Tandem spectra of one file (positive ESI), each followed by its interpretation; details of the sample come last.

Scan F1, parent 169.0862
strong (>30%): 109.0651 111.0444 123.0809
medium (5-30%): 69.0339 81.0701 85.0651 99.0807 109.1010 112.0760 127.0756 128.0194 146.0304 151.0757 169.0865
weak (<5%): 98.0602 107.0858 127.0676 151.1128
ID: Ion formula C9H13O3+; adduct and structure open. tR 3.6 min.
Peak assignments: 169.0865 C9H13O3+ precursor; 151.0757 C9H11O2+; 127.0756 C7H11O2+; 123.0809 C8H11O+; 111.0444 C6H7O2+; 109.0651 C7H9O+; 99.0807 C6H11O+; 85.0651 C5H9O+; 81.0701 C6H9+; 69.0339 C4H5O+

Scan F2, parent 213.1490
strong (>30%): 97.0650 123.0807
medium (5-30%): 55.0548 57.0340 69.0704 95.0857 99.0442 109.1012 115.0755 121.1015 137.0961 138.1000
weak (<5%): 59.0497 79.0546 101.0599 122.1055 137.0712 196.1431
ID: Ion formula C12H21O3+; adduct and structure open. tR 3.6 min.
Peak assignments: 137.0961 C9H13O+; 123.0807 C8H11O+; 121.1015 C9H13+; 115.0755 C6H11O2+; 109.1012 C8H13+; 101.0599 C5H9O2+; 99.0442 C5H7O2+; 97.0650 C6H9O+; 95.0857 C7H11+; 79.0546 C6H7+; 69.0704 C5H9+; 59.0497 C3H7O+; 57.0340 C3H5O+; 55.0548 C4H7+

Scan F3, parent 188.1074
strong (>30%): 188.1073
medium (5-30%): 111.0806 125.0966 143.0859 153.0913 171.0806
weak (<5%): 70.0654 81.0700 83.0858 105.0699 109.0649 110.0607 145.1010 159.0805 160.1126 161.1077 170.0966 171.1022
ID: Ion formula C12H14NO+; adduct and structure open. tR 3.6 min.
Peak assignments: 188.1073 C12H14NO+ precursor; 171.0806 C12H11O+; 170.0966 C12H12N+; 160.1126 C11H14N+; 159.0805 C11H11O+; 145.1010 C11H13+; 143.0859 C11H11+; 111.0806 C7H11O+; 110.0607 C6H8NO+; 109.0649 C7H9O+; 105.0699 C8H9+; 83.0858 C6H11+; 81.0700 C6H9+; 70.0654 C4H8N+

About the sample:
Species: Homo sapiens
MS platform: Q Exactive
Material: tooth crown (enamel and dentin)
Method: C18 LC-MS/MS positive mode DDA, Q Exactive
Treatment: hydrogen peroxide bleaching
Dataset: phase 3 300 human teeth samples
Tags: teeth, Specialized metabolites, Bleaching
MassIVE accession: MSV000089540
